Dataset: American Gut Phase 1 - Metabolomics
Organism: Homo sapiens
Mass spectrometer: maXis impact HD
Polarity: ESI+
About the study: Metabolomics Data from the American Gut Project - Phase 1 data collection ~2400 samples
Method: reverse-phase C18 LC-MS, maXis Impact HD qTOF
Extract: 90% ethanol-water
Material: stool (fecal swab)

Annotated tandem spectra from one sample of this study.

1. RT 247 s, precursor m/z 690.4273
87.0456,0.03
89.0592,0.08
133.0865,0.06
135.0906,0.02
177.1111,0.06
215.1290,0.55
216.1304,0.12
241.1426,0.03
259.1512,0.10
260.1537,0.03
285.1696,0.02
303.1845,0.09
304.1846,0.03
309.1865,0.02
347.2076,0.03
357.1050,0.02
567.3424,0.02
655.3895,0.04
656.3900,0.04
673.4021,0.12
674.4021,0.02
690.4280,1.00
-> Fragments: 673.4021 C31H61O15+, 655.3895 C31H59O14+, 347.2076 C17H31O7+, 241.1426 C13H21O4+, 177.1111 C8H17O4+, 89.0592 C4H9O2+. Composition C31H64NO15+; not identified further.

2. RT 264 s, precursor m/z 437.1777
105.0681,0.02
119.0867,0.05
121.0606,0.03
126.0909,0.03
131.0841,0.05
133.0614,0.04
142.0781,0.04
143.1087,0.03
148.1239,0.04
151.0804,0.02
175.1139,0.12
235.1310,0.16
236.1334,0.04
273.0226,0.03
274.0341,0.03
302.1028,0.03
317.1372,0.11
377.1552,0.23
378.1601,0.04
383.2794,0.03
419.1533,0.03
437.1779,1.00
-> Composition C20H30NaO9+; not identified further.

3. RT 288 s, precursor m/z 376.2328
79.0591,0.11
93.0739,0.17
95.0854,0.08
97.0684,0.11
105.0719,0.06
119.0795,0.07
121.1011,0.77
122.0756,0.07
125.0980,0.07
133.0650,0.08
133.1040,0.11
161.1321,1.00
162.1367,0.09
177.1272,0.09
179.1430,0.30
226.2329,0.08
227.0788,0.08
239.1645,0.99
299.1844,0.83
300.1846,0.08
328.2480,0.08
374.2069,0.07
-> Ion C18H34NO7+, likely [M+NH4]+ of C18H30O7; structure open.

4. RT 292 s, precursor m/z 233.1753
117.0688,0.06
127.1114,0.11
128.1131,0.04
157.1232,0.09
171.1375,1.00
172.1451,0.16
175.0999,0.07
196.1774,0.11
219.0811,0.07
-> Main product ions: 171.1375 C10H19O2+, 127.1114 C8H15O+, 117.0688 C9H9+. Ion C12H25O4+, likely [M+H]+ of C12H24O4; structure open. Likely class: Fatty Acyls.
Candidates for C12H24O4 [M+H]+, with the chance of each: 2-(2-hydroxyethoxy)ethyl octanoate, CCCCCCCC(=O)OCCOCCO: 0.25; 2-(2-hydroxyethoxy)ethyl 2-ethylhexanoate, CCCCC(CC)C(=O)OCCOCCO: 0.10; CCCC(CCC)C(=O)OCCOCCO (in silico): 0.04; none of these: 0.61

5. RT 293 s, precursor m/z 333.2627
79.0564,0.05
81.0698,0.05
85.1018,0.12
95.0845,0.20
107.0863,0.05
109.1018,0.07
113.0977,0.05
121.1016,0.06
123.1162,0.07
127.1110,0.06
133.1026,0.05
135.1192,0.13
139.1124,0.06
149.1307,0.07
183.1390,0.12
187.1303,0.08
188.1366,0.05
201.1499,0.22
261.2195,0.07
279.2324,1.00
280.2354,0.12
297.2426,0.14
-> Ion C18H37O5+, likely [M+H]+ of C18H36O5; structure open. Likely class: Fatty Acyls.
Candidates for C18H36O5 [M+H]+, with the chance of each: 10,11,12-trihydroxyoctadecanoic acid, CCCCCCC(O)C(O)C(O)CCCCCCCCC(=O)O: 0.09; 9,11,12-trihydroxyoctadecanoic acid, CCCCCCC(O)C(O)CC(O)CCCCCCCC(=O)O: 0.04; 9,10,12-trihydroxyoctadecanoic acid, CCCCCCC(O)CC(O)C(O)CCCCCCCC(=O)O: 0.04; Isophloionolic acid, O=C(O)CCCCCCCC(O)C(O)CCCCCCCCO: 0.03; none of these: 0.80

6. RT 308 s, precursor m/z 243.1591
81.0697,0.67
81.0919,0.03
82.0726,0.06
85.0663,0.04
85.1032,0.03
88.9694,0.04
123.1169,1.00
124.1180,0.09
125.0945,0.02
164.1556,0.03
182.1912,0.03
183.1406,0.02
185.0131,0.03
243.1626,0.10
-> Ion C13H23O4+, likely [M+H]+ of C13H22O4; structure open.

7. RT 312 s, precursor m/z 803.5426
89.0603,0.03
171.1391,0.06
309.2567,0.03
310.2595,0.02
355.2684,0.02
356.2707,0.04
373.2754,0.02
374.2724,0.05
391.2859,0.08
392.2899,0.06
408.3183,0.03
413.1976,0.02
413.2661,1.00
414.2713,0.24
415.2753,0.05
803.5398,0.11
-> Composition C48H76NaO8+; not identified further. Likely class: Steroids and steroid derivatives.

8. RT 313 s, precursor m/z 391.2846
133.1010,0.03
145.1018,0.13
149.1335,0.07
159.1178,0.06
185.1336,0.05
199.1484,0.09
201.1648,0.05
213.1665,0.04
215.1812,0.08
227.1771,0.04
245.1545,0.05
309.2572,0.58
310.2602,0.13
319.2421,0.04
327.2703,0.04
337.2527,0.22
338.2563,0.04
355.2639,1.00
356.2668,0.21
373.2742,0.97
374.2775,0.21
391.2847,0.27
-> C24H38O4, seen as [M+H]+. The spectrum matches 12-Ketolithocholic acid, CC(CCC(=O)O)C1CCC2C3CCC4CC(O)CCC4(C)C3CC(=O)C12C (MSI level 2). Belongs to Steroids and steroid derivatives.

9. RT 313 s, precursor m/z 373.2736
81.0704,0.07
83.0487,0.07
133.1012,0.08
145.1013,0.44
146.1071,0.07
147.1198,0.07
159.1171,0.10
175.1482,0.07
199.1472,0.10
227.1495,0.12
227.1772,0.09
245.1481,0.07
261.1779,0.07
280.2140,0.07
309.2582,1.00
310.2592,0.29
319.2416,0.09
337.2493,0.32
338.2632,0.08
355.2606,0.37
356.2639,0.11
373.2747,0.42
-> Assigned ions: 309.2582 C23H33+, 145.1013 C11H13+. Composition C24H37O3+; not identified further. Likely class: Steroids and steroid derivatives.

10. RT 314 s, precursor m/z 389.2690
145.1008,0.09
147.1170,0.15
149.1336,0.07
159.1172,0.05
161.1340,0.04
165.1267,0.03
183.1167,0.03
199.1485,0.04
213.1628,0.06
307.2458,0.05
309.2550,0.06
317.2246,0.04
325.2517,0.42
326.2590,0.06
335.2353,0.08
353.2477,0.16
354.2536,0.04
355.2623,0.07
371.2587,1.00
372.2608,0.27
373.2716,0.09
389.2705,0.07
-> Composition C24H37O4+; not identified further. Likely class: Steroids and steroid derivatives.

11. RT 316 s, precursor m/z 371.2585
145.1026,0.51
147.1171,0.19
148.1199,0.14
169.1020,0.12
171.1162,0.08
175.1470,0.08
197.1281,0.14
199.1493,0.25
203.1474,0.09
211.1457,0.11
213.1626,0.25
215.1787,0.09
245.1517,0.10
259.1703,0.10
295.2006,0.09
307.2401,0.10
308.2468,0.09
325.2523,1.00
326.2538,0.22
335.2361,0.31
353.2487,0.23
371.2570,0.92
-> Composition C24H35O3+; not identified further.

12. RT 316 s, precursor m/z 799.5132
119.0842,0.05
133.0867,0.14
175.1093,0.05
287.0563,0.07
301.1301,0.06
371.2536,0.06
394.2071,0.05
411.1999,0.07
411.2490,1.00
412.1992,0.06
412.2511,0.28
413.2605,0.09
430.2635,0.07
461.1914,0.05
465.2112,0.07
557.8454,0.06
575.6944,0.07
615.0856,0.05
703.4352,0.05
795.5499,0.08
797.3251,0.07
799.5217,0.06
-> Composition C48H72NaO8+; not identified further.

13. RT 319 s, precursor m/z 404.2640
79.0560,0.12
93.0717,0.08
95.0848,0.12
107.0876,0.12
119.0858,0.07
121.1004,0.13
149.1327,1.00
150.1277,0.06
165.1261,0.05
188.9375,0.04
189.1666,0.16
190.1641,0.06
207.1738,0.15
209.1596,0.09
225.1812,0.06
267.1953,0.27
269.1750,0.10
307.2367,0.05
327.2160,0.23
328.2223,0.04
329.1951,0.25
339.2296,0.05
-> Assigned ions: 267.1953 C16H27O3+, 149.1327 C11H17+. Ion C20H38NO7+, likely [M+NH4]+ of C20H34O7; structure open.

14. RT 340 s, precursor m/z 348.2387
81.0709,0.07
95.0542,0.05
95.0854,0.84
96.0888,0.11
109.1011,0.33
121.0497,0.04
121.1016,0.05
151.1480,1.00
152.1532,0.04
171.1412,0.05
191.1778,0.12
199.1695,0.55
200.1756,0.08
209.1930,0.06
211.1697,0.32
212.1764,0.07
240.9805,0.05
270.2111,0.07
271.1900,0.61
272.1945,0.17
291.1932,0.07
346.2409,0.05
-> Ion C17H34NO6+, likely [M+NH4]+ of C17H30O6; structure open.
Candidates for C17H30O6 [M+NH4]+, with the chance of each: CCCCCCCCC(OC(C)=O)C(COC(C)=O)OC(C)=O (in silico): 0.15; 2,2-bis(acetyloxymethyl)nonyl acetate, CCCCCCCC(COC(C)=O)(COC(C)=O)COC(C)=O: 0.09; (3,7-diacetyloxy-2,8-dimethylnonan-5-yl) acetate, CC(=O)OC(CC(OC(C)=O)C(C)C)CC(OC(C)=O)C(C)C: 0.05; none of these: 0.71

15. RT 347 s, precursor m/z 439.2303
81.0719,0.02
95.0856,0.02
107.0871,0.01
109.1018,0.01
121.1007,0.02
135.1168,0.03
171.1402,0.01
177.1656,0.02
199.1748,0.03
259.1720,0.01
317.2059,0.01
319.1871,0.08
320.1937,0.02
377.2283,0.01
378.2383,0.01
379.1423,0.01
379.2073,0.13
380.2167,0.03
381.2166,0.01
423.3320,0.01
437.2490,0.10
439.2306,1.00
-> Main product ions: 379.2073 C19H32NaO6+, 319.1871 C17H28NaO4+, 135.1168 C10H15+. Ion C21H36NaO8+, likely [M+Na]+ of C21H36O8; structure open. Likely class: Carboxylic acids and derivatives.

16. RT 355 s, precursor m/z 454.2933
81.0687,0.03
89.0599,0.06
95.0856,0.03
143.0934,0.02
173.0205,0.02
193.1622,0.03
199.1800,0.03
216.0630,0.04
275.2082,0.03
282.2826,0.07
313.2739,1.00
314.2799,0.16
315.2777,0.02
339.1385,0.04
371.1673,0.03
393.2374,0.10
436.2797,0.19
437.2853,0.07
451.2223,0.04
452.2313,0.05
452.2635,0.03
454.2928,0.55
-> Lipid: LPE 16:0 (C21H44NO7P, [M+H]+).

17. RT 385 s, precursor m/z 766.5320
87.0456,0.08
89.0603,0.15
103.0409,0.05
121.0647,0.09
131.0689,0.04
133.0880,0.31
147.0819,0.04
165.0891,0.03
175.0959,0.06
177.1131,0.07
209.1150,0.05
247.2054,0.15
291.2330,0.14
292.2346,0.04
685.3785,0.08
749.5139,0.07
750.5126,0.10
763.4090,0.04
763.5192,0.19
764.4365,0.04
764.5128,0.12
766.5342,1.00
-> Composition C39H76NO13+; not identified further.

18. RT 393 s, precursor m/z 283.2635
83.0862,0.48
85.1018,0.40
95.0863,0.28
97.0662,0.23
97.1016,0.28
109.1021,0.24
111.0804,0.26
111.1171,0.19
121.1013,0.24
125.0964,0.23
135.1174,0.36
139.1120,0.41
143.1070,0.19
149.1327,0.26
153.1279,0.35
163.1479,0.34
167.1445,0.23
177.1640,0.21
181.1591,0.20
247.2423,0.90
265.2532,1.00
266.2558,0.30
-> Composition C18H35O2+; not identified further.

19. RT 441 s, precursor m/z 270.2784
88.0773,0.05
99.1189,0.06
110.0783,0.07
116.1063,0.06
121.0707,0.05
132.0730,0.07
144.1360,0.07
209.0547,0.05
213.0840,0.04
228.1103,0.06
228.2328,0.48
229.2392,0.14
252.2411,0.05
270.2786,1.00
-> Fragments: 228.2328 C14H30NO+, 116.1063 C6H14NO+. Ion C17H36NO+, likely [M+H]+ of C17H35NO; structure open.
Candidates for C17H35NO [M+H]+, with the chance of each: N-propyltetradecanamide, CCCCCCCCCCCCCC(=O)NCCC: 0.18; N-(propan-2-yl)tetradecanamide, CCCCCCCCCCCCCC(=O)NC(C)C: 0.03; none of these: 0.79

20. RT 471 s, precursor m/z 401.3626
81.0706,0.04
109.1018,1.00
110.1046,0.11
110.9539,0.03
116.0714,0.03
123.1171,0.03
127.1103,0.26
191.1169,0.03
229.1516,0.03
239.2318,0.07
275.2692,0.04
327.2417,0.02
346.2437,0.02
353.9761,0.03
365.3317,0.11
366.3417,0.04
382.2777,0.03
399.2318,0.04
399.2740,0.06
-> Composition C24H49O4+; not identified further. Another ion of the same compound would help confirm this.

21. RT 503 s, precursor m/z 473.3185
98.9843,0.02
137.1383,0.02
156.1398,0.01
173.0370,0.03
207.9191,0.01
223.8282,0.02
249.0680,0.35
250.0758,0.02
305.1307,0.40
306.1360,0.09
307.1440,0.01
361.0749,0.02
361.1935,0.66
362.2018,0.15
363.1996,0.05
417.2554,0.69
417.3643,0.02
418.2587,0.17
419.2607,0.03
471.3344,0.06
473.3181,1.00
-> Ion C29H46O3P+, likely [M+H]+ of C29H45O3P; structure open. Likely class: Benzene and substituted derivatives.
Candidates for C29H45O3P [M+H]+, with the chance of each: CC(C)(C)c1ccc(OP(C)(=O)Oc2ccc(C(C)(C)C)cc2C(C)(C)C)c(C(C)(C)C)c1: 0.25; bis(2,4-ditert-butylphenyl) methyl phosphite, COP(Oc1ccc(C(C)(C)C)cc1C(C)(C)C)Oc1ccc(C(C)(C)C)cc1C(C)(C)C: 0.14; Cc1cc(C(C)(C)C)c(OP(O)Oc2ccc(C(C)(C)C)cc2C(C)(C)C)c(C(C)(C)C)c1: 0.11; none of these: 0.50

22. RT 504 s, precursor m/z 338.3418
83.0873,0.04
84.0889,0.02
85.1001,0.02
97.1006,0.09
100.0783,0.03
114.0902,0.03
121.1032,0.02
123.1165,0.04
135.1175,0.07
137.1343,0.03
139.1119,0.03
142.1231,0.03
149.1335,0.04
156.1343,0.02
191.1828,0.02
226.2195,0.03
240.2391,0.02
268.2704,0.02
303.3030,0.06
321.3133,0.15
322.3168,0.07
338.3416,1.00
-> Main product ions: 321.3133 C22H41O+, 135.1175 C10H15+, 97.1006 C7H13+. Ion C22H44NO+, likely [M+H]+ of C22H43NO; structure open. Likely class: Fatty Acyls.

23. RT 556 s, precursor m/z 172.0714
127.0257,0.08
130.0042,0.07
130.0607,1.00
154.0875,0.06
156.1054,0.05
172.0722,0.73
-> Ion C6H10N3O3+, likely [M+H]+ of C6H9N3O3; structure open.
